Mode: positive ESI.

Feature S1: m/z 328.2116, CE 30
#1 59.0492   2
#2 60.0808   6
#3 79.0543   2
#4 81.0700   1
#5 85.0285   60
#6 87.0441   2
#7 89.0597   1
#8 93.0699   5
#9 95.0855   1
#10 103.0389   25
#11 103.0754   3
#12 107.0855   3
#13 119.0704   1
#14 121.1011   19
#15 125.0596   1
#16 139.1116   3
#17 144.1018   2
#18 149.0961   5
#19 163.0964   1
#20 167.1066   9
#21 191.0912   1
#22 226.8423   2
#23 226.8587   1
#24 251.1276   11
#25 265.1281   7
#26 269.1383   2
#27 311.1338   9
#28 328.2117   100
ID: Level 3: CAR 10:2;O | C17H29NO5 | [M+H]+.
Peaks:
60.0808 C3H10N+
79.0543 C6H7+
85.0285 C4H5O2+
87.0441 C4H7O2+
93.0699 C7H9+
103.0389 C4H7O3+
103.0754 C5H11O2+
107.0855 C8H11+
121.1011 C9H13+
139.1116 C9H15O+
149.0961 C10H13O+
167.1066 C10H15O2+
251.1276 C14H19O4+
328.2117 C17H30NO5+ precursor

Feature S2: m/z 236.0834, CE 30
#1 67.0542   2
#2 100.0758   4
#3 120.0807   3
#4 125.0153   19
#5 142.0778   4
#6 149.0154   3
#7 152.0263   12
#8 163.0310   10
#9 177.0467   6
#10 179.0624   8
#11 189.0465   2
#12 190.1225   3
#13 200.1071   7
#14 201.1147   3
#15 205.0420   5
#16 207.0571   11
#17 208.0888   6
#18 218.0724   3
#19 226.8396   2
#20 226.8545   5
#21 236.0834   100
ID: Composition C13H15ClNO+; not identified further.
Structure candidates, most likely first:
Cyclohexanone, 2-(2-chlorophenyl)-6-hydroxy-2-(methylamino), CNC1(c2ccccc2Cl)CCCC(O)C1=O as [M+H-H2O]+ (48%)
6-(2-chlorophenyl)-6-(methylamino)cyclohex-2-en-1-one, CNC1(c2ccccc2Cl)CCC=CC1=O as [M+H]+ (6%)
4-Hydroxyketamine, CNC1(c2ccccc2Cl)CC(O)CCC1=O as [M+H-H2O]+ (3%)
not listed (43%)
Peaks:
67.0542 C5H7+
100.0758 C5H10NO+
120.0807 C8H10N+
125.0153 C7H6Cl+
142.0778 C11H10+•
149.0154 C9H6Cl+
152.0263 C8H7ClN+
163.0310 C10H8Cl+
177.0467 C11H10Cl+
179.0624 C11H12Cl+
189.0465 C12H10Cl+
200.1071 C13H14NO+
201.1147 C13H15NO+•
205.0420 C12H10ClO+
207.0571 C12H12ClO+
208.0888 C12H15ClN+
218.0724 C13H13ClN+
236.0834 C13H15ClNO+ precursor

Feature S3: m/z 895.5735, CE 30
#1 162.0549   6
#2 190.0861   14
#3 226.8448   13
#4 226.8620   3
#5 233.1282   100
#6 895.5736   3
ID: Unassigned.

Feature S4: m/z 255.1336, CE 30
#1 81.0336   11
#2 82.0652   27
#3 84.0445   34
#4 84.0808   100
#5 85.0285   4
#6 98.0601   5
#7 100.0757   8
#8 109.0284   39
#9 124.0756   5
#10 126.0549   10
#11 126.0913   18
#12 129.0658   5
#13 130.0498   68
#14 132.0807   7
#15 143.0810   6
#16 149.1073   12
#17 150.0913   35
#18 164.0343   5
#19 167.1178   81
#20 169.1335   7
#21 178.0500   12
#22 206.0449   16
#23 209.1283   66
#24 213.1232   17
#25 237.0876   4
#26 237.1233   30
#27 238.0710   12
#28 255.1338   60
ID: C12H19N2O4+; most likely C12H18N2O4 as [M+H]+. No structure assigned. Likely class: Carboxylic acids and derivatives.
Structure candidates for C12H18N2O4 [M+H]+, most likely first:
2-acetamido-6-(5-oxo-2H-pyrrol-1-yl)hexanoic acid, CC(=O)NC(CCCCN1CC=CC1=O)C(=O)O (43%)
Pyridosine, Cc1cc(=O)c(O)cn1CCCCC(N)C(=O)O (7%)
CC#CC(=O)NCCCCC(NC(C)=O)C(=O)O (in silico) (4%)
not listed (46%)
Peaks:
81.0336 C5H5O+
82.0652 C5H8N+
84.0445 C4H6NO+
84.0808 C5H10N+
85.0285 C4H5O2+
98.0601 C5H8NO+
100.0757 C5H10NO+
109.0284 C6H5O2+
124.0756 C7H10NO+
126.0549 C6H8NO2+
126.0913 C7H12NO+
129.0658 C5H9N2O2+
130.0498 C5H8NO3+
132.0807 C9H10N+
143.0810 C6H11N2O2+
149.1073 C9H13N2+
150.0913 C9H12NO+
167.1178 C9H15N2O+
169.1335 C9H17N2O+
178.0500 C9H8NO3+
209.1283 C11H17N2O2+
213.1232 C10H17N2O3+
237.1233 C12H17N2O3+
255.1338 C12H19N2O4+ precursor

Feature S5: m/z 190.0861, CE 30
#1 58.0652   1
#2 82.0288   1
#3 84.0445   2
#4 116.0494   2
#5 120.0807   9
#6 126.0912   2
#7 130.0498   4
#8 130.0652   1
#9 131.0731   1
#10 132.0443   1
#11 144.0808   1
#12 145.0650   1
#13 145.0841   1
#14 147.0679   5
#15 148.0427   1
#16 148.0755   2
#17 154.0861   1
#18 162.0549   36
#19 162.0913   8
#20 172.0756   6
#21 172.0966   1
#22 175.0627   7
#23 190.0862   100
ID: Composition C11H12NO2+; not identified further. May be an in-source fragment.
Peaks:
84.0445 C4H6NO+
116.0494 C8H6N+
120.0807 C8H10N+
147.0679 C9H9NO+•
148.0755 C9H10NO+
162.0549 C9H8NO2+
162.0913 C10H12NO+
172.0756 C11H10NO+
175.0627 C10H9NO2+•
190.0862 C11H12NO2+ precursor

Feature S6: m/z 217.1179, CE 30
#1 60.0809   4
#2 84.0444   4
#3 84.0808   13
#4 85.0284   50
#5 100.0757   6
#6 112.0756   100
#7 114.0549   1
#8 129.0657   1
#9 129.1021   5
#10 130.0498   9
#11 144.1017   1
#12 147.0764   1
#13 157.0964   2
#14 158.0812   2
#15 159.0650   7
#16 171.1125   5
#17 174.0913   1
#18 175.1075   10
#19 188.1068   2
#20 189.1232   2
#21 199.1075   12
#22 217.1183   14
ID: Composition C9H17N2O4+; not identified further. Likely class: Carboxylic acids and derivatives.
Peaks:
84.0808 C5H10N+
85.0284 C4H5O2+
100.0757 C5H10NO+
112.0756 C6H10NO+
129.1021 C6H13N2O+
130.0498 C5H8NO3+
159.0650 C7H11O4+
171.1125 C8H15N2O2+
175.1075 C7H15N2O3+
199.1075 C9H15N2O3+
217.1183 C9H17N2O4+ precursor

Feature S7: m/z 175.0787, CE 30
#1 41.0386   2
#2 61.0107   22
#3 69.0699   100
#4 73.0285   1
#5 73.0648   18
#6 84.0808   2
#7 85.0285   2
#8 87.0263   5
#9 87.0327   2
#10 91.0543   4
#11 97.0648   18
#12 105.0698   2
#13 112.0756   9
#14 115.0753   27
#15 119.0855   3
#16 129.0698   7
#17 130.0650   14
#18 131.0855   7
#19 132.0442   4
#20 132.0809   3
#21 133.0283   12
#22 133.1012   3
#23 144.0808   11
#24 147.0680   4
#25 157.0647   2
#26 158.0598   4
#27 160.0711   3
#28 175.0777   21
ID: Composition C8H15O2S+; not identified further.
Peaks:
61.0107 C2H5S+
69.0699 C5H9+
73.0648 C4H9O+
87.0263 C4H7S+
91.0543 C7H7+
97.0648 C6H9O+
115.0753 C6H11O2+
175.0777 C8H15O2S+ precursor

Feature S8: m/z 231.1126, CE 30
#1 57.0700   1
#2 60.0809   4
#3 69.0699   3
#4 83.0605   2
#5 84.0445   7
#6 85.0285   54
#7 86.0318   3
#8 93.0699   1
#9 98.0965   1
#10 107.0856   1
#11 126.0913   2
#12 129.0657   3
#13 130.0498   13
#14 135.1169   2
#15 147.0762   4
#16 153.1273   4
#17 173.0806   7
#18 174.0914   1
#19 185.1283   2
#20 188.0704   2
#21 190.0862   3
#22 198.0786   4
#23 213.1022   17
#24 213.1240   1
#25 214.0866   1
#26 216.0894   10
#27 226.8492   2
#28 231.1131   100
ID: Composition C13H15N2O2+; not identified further.
Peaks:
60.0809 C3H10N+
69.0699 C5H9+
83.0605 C4H7N2+
84.0445 C4H6NO+
85.0285 C4H5O2+
126.0913 C7H12NO+
129.0657 C5H9N2O2+
135.1169 C10H15+
190.0862 C11H12NO2+
213.1022 C13H13N2O+
216.0894 C12H12N2O2+•
231.1131 C13H15N2O2+ precursor
